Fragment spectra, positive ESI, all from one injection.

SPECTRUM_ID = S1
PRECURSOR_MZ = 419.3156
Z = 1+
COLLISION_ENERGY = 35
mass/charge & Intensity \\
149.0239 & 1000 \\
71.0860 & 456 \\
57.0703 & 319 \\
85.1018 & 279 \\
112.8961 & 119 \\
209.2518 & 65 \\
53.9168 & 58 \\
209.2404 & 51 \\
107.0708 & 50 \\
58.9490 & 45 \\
Formula only (level 4): ion C26H43O4+; adduct uncertain. Retention time: 1091 s.
Peak assignments: 57.0703 C4H9+ | 71.0860 C5H11+ | 85.1018 C6H13+ | 107.0708 C4H11O3+ | 149.0239 C8H5O3+

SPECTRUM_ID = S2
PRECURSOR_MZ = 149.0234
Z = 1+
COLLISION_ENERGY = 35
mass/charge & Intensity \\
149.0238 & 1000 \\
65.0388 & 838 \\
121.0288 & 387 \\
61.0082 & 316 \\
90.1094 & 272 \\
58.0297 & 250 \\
Ion formula C8H5O3+; adduct and structure open. May be an in-source fragment. (p = 0.98). Retention time: 1083 s.
Peak assignments: 65.0388 C5H5+ loss of C3O3 | 121.0288 C7H5O2+ loss of CO | 149.0238 C8H5O3+ (precursor)

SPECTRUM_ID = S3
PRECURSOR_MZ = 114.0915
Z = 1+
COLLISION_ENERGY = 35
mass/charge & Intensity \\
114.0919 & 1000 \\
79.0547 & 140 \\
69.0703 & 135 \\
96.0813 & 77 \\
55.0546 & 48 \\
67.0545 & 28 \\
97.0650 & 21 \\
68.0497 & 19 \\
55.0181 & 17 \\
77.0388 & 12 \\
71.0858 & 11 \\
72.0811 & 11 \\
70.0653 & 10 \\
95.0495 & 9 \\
Ion formula C6H12NO+; adduct and structure open. (p = 1.00). Retention time: 1094 s.
Peak assignments: 55.0181 C3H3O+ loss of C3H9N | 55.0546 C4H7+ loss of C2H5NO | 67.0545 C5H7+ loss of CH5NO | 68.0497 C4H6N+ loss of C2H6O | 69.0703 C5H9+ loss of CH3NO | 70.0653 C4H8N+ loss of C2H4O | 71.0858 C5H11+ loss of HNCO | 72.0811 C4H10N+ loss of C2H2O | 79.0547 C6H7+ loss of H2O + NH3 | 96.0813 C6H10N+ loss of H2O | 97.0650 C6H9O+ loss of NH3 | 114.0919 C6H12NO+ (precursor)

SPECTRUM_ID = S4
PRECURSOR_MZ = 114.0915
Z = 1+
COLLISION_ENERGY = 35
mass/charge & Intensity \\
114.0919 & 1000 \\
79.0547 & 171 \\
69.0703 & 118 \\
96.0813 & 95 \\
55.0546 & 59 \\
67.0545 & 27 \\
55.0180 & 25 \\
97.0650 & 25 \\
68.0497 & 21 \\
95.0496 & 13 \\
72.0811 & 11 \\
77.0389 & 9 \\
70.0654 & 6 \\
Ion formula C6H12NO+; adduct and structure open. (p = 1.00). Retention time: 1084 s.
Peak assignments: 55.0180 C3H3O+ loss of C3H9N | 55.0546 C4H7+ loss of C2H5NO | 67.0545 C5H7+ loss of CH5NO | 68.0497 C4H6N+ loss of C2H6O | 69.0703 C5H9+ loss of CH3NO | 72.0811 C4H10N+ loss of C2H2O | 79.0547 C6H7+ loss of H2O + NH3 | 96.0813 C6H10N+ loss of H2O | 97.0650 C6H9O+ loss of NH3 | 114.0919 C6H12NO+ (precursor)

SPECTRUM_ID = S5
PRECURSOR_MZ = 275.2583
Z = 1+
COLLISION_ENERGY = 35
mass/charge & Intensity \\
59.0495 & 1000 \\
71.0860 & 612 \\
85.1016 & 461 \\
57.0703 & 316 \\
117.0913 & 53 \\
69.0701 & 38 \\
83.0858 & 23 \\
Likely formula C16H34O3 ([M+H]+, ion C16H35O3+). (p = 0.99). Retention time: 1091 s.
Ranked candidates for C16H34O3 [M+H]+: 0.11 1-(1-decoxypropan-2-yloxy)propan-2-ol, CCCCCCCCCCOCC(C)OCC(C)O | 0.08 CC(C)CCCC(C)CCOCC(C)OCC(C)O (in silico) | 0.81 other
Peak assignments: 57.0703 C4H9+ | 59.0495 C3H7O+ | 71.0860 C5H11+ | 85.1016 C6H13+ loss of C10H22O3 | 117.0913 C6H13O2+ loss of C10H22O

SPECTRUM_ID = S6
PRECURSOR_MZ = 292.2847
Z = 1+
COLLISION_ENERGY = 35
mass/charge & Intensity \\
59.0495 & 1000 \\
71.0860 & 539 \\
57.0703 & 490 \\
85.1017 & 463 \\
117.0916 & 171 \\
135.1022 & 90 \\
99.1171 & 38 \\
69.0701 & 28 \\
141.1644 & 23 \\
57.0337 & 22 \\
Likely formula C16H34O3 ([M+NH4]+, ion C16H38NO3+). (p = 0.95). Retention time: 1098 s.
Peak assignments: 57.0703 C4H9+ | 59.0495 C3H7O+ | 71.0860 C5H11+ | 85.1017 C6H13+ | 117.0916 C6H13O2+ loss of C10H25NO | 135.1022 C6H15O3+ loss of C10H23N

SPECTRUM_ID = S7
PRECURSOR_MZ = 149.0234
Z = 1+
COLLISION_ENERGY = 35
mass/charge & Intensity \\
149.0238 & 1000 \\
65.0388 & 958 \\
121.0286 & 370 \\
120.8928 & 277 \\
Ion formula C8H5O3+; adduct and structure open. May be an in-source fragment. (p = 0.99). Retention time: 1088 s.
Peak assignments: 65.0388 C5H5+ loss of C3O3 | 121.0286 C7H5O2+ loss of CO | 149.0238 C8H5O3+ (precursor)

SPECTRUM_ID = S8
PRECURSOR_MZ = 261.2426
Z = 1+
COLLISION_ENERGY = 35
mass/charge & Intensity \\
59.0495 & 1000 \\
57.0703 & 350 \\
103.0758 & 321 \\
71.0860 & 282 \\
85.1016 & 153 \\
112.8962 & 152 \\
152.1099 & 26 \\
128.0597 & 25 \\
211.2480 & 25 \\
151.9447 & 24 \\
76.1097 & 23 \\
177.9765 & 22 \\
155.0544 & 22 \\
Likely formula C15H32O3 ([M+H]+, ion C15H33O3+). Likely class: Organooxygen compounds. (p = 0.97). Retention time: 1085 s.
Ranked candidates for C15H32O3 [M+H]+: 0.45 1-[2-(2-methoxyethoxy)ethoxy]decane, CCCCCCCCCCOCCOCCOC | 0.55 other
Peak assignments: 57.0703 C4H9+ | 59.0495 C3H7O+ | 71.0860 C5H11+ loss of C10H22O3 | 85.1016 C6H13+ loss of C9H20O3 | 103.0758 C5H11O2+ loss of C10H22O

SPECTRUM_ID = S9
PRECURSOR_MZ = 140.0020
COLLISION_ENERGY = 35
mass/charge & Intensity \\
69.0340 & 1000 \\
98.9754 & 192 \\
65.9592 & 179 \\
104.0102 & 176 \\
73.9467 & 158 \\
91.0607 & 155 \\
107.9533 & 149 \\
No confident match or formula. Retention time: 1084 s.

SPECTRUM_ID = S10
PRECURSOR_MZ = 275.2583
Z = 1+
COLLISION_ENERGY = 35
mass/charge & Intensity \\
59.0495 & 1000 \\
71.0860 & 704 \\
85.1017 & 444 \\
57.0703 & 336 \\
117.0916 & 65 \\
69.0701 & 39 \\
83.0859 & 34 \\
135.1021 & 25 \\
Likely formula C16H34O3 ([M+H]+, ion C16H35O3+). (p = 0.99). Retention time: 1096 s.
Ranked candidates for C16H34O3 [M+H]+: 0.11 1-(1-decoxypropan-2-yloxy)propan-2-ol, CCCCCCCCCCOCC(C)OCC(C)O | 0.08 CC(C)CCCC(C)CCOCC(C)OCC(C)O (in silico) | 0.81 other
Peak assignments: 57.0703 C4H9+ | 59.0495 C3H7O+ | 71.0860 C5H11+ | 85.1017 C6H13+ loss of C10H22O3 | 117.0916 C6H13O2+ loss of C10H22O

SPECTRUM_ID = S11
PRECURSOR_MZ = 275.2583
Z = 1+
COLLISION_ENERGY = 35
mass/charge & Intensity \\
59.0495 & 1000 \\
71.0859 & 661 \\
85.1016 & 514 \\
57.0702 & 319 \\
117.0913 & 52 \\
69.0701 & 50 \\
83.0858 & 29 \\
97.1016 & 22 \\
Likely formula C16H34O3 ([M+H]+, ion C16H35O3+). (p = 0.99). Retention time: 1085 s.
Ranked candidates for C16H34O3 [M+H]+: 0.11 1-(1-decoxypropan-2-yloxy)propan-2-ol, CCCCCCCCCCOCC(C)OCC(C)O | 0.08 CC(C)CCCC(C)CCOCC(C)OCC(C)O (in silico) | 0.81 other
Peak assignments: 57.0702 C4H9+ | 59.0495 C3H7O+ | 69.0701 C5H9+ | 71.0859 C5H11+ | 85.1016 C6H13+ loss of C10H22O3 | 117.0913 C6H13O2+ loss of C10H22O

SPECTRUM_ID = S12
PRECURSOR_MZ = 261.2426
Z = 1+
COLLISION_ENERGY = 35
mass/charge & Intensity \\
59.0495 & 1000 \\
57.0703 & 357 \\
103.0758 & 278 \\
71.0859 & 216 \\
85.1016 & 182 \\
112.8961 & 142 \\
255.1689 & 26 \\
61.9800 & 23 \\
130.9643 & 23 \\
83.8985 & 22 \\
Likely formula C15H32O3 ([M+H]+, ion C15H33O3+). Likely class: Organooxygen compounds. (p = 0.97). Retention time: 1091 s.
Ranked candidates for C15H32O3 [M+H]+: 0.45 1-[2-(2-methoxyethoxy)ethoxy]decane, CCCCCCCCCCOCCOCCOC | 0.55 other
Peak assignments: 57.0703 C4H9+ | 59.0495 C3H7O+ | 71.0859 C5H11+ loss of C10H22O3 | 85.1016 C6H13+ loss of C9H20O3 | 103.0758 C5H11O2+ loss of C10H22O

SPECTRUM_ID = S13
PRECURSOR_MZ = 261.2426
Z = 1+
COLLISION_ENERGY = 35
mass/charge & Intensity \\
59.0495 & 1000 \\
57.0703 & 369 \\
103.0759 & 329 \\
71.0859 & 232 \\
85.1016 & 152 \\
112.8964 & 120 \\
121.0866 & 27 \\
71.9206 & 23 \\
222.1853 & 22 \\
Likely formula C15H32O3 ([M+H]+, ion C15H33O3+). Likely class: Organooxygen compounds. (p = 0.97). Retention time: 1096 s.
Ranked candidates for C15H32O3 [M+H]+: 0.45 1-[2-(2-methoxyethoxy)ethoxy]decane, CCCCCCCCCCOCCOCCOC | 0.55 other
Peak assignments: 57.0703 C4H9+ | 59.0495 C3H7O+ | 71.0859 C5H11+ loss of C10H22O3 | 85.1016 C6H13+ loss of C9H20O3 | 103.0759 C5H11O2+ loss of C10H22O

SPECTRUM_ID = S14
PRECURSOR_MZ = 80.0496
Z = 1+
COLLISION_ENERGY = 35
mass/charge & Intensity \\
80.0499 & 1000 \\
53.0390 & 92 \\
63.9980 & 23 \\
Ion formula C5H6N+; adduct and structure open. May be an in-source fragment. (p = 0.99). Retention time: 1096 s.
Peak assignments: 53.0390 C4H5+ loss of HCN | 80.0499 C5H6N+ (precursor)

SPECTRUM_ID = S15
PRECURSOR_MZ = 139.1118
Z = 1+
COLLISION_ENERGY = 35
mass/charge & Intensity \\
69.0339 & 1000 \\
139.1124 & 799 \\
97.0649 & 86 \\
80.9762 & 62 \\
Ion formula C9H15O+; adduct and structure open. (p = 1.00). Retention time: 1086 s.
Ranked candidates for C9H14O [M+H]+: 0.37 Isophorone, CC1=CC(=O)CC(C)(C)C1 | 0.03 6-methyl-5-methylidenehept-2-en-4-one, C=C(C(=O)C=CC)C(C)C | 0.60 other
Peak assignments: 69.0339 C4H5O+ loss of C5H10 | 97.0649 C6H9O+ loss of C3H6 | 139.1124 C9H15O+ (precursor)

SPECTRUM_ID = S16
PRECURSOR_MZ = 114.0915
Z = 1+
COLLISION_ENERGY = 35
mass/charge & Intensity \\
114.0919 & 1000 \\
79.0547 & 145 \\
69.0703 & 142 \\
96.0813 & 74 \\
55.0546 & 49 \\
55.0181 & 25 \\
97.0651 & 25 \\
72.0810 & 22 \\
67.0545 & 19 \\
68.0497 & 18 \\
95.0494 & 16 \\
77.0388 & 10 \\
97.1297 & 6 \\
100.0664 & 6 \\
Ion formula C6H12NO+; adduct and structure open. (p = 1.00). Retention time: 1089 s.
Peak assignments: 55.0181 C3H3O+ loss of C3H9N | 55.0546 C4H7+ loss of C2H5NO | 67.0545 C5H7+ loss of CH5NO | 68.0497 C4H6N+ loss of C2H6O | 69.0703 C5H9+ loss of CH3NO | 72.0810 C4H10N+ loss of C2H2O | 79.0547 C6H7+ loss of H2O + NH3 | 96.0813 C6H10N+ loss of H2O | 97.0651 C6H9O+ loss of NH3 | 114.0919 C6H12NO+ (precursor)

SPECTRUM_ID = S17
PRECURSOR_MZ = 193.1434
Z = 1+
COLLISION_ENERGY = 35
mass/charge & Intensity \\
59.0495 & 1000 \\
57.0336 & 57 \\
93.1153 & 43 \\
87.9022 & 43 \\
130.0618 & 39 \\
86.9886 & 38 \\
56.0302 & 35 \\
Likely formula C9H20O4 ([M+H]+, ion C9H21O4+). Likely class: Organooxygen compounds. (p = 0.97). Retention time: 1081 s.
Ranked candidates for C9H20O4 [M+H]+: 0.19 2-[2-(2-hydroxypropoxy)propoxy]propan-1-ol, CC(O)COC(C)COC(C)CO | 0.10 1-[2-(2-hydroxypropoxy)propoxy]propan-2-ol, CC(O)COCC(C)OCC(C)O | 0.07 3-[3-(3-hydroxypropoxy)propoxy]propan-1-ol, OCCCOCCCOCCCO | 0.64 other
Peak assignments: 57.0336 C3H5O+ loss of C6H16O3 | 59.0495 C3H7O+ loss of C6H14O3

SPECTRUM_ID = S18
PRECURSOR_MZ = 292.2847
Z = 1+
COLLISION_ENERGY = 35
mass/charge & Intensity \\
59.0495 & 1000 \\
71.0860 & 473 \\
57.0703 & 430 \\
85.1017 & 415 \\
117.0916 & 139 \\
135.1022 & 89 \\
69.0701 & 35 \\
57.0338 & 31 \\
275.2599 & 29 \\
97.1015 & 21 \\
Likely formula C16H34O3 ([M+NH4]+, ion C16H38NO3+). (p = 0.95). Retention time: 1087 s.
Peak assignments: 57.0703 C4H9+ | 59.0495 C3H7O+ | 71.0860 C5H11+ | 85.1017 C6H13+ | 117.0916 C6H13O2+ loss of C10H25NO | 135.1022 C6H15O3+ loss of C10H23N

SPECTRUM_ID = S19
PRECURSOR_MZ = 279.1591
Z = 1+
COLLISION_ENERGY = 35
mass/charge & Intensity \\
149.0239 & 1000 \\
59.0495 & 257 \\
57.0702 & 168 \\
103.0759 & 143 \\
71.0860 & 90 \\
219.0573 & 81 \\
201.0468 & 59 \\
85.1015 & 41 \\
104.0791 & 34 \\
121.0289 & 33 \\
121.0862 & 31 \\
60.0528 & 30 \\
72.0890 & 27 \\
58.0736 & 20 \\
Likely formula C16H22O4 ([M+H]+, ion C16H23O4+). Likely class: Benzene and substituted derivatives. (p = 1.00). Retention time: 1084 s.
Ranked candidates for C16H22O4 [M+H]+: 0.30 Dibutyl phthalate, CCCCOC(=O)c1ccccc1C(=O)OCCCC | 0.08 Diisobutyl phthalate, CC(C)COC(=O)c1ccccc1C(=O)OCC(C)C | 0.03 MEHP, CCCCC(CC)COC(=O)c1ccccc1C(=O)O | 0.59 other
Peak assignments: 57.0702 C4H9+ | 59.0495 C3H7O+ | 71.0860 C5H11+ | 85.1015 C6H13+ loss of C10H10O4 | 103.0759 C5H11O2+ loss of C11H12O2 | 149.0239 C8H5O3+ loss of C8H18O

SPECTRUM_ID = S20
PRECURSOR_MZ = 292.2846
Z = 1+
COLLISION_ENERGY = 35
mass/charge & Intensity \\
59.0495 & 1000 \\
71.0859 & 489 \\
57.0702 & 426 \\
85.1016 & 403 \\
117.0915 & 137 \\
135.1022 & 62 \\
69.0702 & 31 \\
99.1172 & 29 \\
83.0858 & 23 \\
Likely formula C16H34O3 ([M+NH4]+, ion C16H38NO3+). (p = 0.95). Retention time: 1093 s.
Peak assignments: 57.0702 C4H9+ | 59.0495 C3H7O+ | 71.0859 C5H11+ | 85.1016 C6H13+ | 117.0915 C6H13O2+ loss of C10H25NO | 135.1022 C6H15O3+ loss of C10H23N

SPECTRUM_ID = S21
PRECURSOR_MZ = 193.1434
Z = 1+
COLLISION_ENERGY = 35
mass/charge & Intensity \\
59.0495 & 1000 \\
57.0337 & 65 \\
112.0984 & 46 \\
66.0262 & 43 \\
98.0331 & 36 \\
Ion formula C9H21O4+; adduct and structure open. (p = 0.98). Retention time: 1097 s.
Ranked candidates for C9H20O4 [M+H]+: 0.30 2-[2-(2-hydroxypropoxy)propoxy]propan-1-ol, CC(O)COC(C)COC(C)CO | 0.03 CC(CO)OCCCOCCCO (in silico) | 0.67 other
Peak assignments: 57.0337 C3H5O+ loss of C6H16O3 | 59.0495 C3H7O+ loss of C6H14O3

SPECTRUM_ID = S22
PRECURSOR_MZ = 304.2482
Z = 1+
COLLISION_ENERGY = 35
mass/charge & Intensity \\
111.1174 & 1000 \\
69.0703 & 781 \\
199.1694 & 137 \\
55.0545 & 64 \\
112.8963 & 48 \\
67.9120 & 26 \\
Ion formula C16H34NO4+; adduct and structure open. Likely class: Carboxylic acids and derivatives. (p = 1.00). Retention time: 1097 s.
Peak assignments: 55.0545 C4H7+ | 69.0703 C5H9+ | 111.1174 C8H15+ loss of C8H19NO4 | 199.1694 C12H23O2+ loss of C4H11NO2

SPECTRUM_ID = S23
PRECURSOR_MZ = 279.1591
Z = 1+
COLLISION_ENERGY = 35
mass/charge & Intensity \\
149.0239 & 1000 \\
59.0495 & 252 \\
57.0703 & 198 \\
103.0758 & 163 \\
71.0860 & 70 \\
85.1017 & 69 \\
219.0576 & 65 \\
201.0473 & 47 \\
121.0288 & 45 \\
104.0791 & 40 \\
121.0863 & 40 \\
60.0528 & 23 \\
Ion C16H23O4+; neutral C16H22O4, RDBE 6; structure open. Retention time: 1089 s.
Peak assignments: 57.0703 C4H9+ | 59.0495 C3H7O+ | 71.0860 C5H11+ | 85.1017 C6H13+ loss of C10H10O4 | 103.0758 C5H11O2+ loss of C11H12O2 | 121.0288 C7H5O2+ loss of C9H18O2 | 149.0239 C8H5O3+ loss of C8H18O

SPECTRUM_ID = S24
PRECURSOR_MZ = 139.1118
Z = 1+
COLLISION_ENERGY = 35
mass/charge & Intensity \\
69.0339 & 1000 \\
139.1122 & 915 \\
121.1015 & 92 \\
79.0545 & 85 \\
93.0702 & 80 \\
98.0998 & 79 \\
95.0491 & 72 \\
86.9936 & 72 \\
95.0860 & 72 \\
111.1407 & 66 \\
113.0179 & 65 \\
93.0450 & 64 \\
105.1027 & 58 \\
Ion formula C9H15O+; adduct and structure open. (p = 1.00). Retention time: 1097 s.
Peak assignments: 69.0339 C4H5O+ loss of C5H10 | 79.0545 C6H7+ loss of C3H8O | 93.0702 C7H9+ loss of C2H6O | 95.0491 C6H7O+ loss of C3H8 | 95.0860 C7H11+ loss of C2H4O | 121.1015 C9H13+ loss of H2O | 139.1122 C9H15O+ (precursor)

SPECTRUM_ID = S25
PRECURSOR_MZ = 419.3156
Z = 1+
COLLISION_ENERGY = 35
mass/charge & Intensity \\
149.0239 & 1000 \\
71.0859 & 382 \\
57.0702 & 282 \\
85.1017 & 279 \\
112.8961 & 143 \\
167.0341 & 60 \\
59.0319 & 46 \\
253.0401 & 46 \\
Level 4: C26H43O4+. Retention time: 1086 s.
Peak assignments: 57.0702 C4H9+ | 71.0859 C5H11+ | 85.1017 C6H13+ | 149.0239 C8H5O3+ | 167.0341 C8H7O4+

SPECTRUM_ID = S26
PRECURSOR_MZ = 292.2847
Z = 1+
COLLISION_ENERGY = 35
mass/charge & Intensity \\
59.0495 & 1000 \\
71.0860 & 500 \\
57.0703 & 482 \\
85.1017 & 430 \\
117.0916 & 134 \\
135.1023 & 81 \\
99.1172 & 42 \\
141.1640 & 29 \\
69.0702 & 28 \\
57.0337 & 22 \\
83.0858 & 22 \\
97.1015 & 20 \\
Likely formula C16H34O3 ([M+NH4]+, ion C16H38NO3+). (p = 0.95). Retention time: 1082 s.
Peak assignments: 57.0703 C4H9+ | 59.0495 C3H7O+ | 71.0860 C5H11+ | 85.1017 C6H13+ | 99.1172 C7H15+ loss of C9H23NO3 | 117.0916 C6H13O2+ loss of C10H25NO | 135.1023 C6H15O3+ loss of C10H23N

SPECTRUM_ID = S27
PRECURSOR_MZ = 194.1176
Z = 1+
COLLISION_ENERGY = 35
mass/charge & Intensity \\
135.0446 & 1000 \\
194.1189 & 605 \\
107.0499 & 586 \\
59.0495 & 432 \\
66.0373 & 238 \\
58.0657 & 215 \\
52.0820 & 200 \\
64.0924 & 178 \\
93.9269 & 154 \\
Ion formula C11H16NO2+; adduct and structure open. (p = 1.00). Retention time: 1099 s.
Ranked candidates for C11H16NO2 [M]+: 0.33 (4-carboxyphenyl)methyl-trimethylazanium, C[N+](C)(C)Cc1ccc(C(=O)O)cc1 | 0.67 other
Peak assignments: 58.0657 C3H8N+ loss of C8H8O2 | 59.0495 C3H7O+ loss of C8H9NO | 107.0499 C7H7O+ loss of C4H9NO | 135.0446 C8H7O2+ loss of C3H9N | 194.1189 C11H16NO2+ (precursor)

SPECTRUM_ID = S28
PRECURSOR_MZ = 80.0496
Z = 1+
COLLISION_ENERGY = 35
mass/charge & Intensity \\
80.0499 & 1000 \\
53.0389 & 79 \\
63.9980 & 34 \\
Ion formula C5H6N+; adduct and structure open. May be an in-source fragment. (p = 0.99). Retention time: 1086 s.
Peak assignments: 53.0389 C4H5+ loss of HCN | 80.0499 C5H6N+ (precursor)

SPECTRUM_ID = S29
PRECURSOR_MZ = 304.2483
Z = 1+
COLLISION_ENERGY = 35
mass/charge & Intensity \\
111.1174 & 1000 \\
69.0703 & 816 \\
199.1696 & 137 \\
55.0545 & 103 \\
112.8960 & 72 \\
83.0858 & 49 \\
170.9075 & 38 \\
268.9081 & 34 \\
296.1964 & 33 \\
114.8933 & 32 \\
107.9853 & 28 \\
Ion formula C16H34NO4+; adduct and structure open. Likely class: Carboxylic acids and derivatives. (p = 1.00). Retention time: 1086 s.
Peak assignments: 55.0545 C4H7+ | 69.0703 C5H9+ | 83.0858 C6H11+ | 111.1174 C8H15+ loss of C8H19NO4 | 199.1696 C12H23O2+ loss of C4H11NO2

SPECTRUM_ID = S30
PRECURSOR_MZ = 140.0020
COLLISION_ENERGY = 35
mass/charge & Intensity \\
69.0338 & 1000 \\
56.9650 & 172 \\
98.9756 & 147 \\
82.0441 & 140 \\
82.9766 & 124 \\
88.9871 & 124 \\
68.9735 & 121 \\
No confident match or formula. Retention time: 1090 s.

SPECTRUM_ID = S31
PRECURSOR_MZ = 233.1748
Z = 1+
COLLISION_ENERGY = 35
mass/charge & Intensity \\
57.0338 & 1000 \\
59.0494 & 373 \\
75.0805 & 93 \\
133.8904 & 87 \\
Ion formula C12H25O4+; adduct and structure open. (p = 0.97). Retention time: 1095 s.
Ranked candidates: 0.04 3-[3-(3-prop-2-enoxypropoxy)propoxy]propan-1-ol, C=CCOCCCOCCCOCCCO as [M+H]+ | 0.04 CC=COC(C)COCC(C)OCC(C)O as [M+H]+ (in silico) | 0.04 Tetrapropylene glycol, CC(O)COC(C)COC(C)COC(C)CO as [M+H-H2O]+ | 0.88 other
Peak assignments: 57.0338 C3H5O+ loss of C9H20O3 | 59.0494 C3H7O+ loss of C9H18O3 | 75.0805 C4H11O+ loss of C8H14O3

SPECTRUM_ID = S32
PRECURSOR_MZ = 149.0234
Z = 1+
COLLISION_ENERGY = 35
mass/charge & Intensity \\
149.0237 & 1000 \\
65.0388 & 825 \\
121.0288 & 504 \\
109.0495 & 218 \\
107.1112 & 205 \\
Ion formula C8H5O3+; adduct and structure open. May be an in-source fragment. (p = 1.00). Retention time: 1099 s.
Peak assignments: 65.0388 C5H5+ loss of C3O3 | 121.0288 C7H5O2+ loss of CO | 149.0237 C8H5O3+ (precursor)

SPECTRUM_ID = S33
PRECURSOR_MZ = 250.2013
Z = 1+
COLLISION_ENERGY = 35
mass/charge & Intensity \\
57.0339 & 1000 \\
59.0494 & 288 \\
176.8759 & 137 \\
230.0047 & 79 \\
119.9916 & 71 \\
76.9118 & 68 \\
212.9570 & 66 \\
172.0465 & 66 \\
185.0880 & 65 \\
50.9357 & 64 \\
Ion formula C12H28NO4+; adduct and structure open. Another ion of the same compound would help confirm this. (p = 0.97). Retention time: 1081 s.
Peak assignments: 57.0339 C3H5O+ loss of C9H23NO3 | 59.0494 C3H7O+ loss of C9H21NO3

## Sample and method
Species: Vibrio cholerae
MS platform: Thermo Fusion Orbitrap
Material: bacterial cells
Strain: N16961 background
Method: hilic pos
Run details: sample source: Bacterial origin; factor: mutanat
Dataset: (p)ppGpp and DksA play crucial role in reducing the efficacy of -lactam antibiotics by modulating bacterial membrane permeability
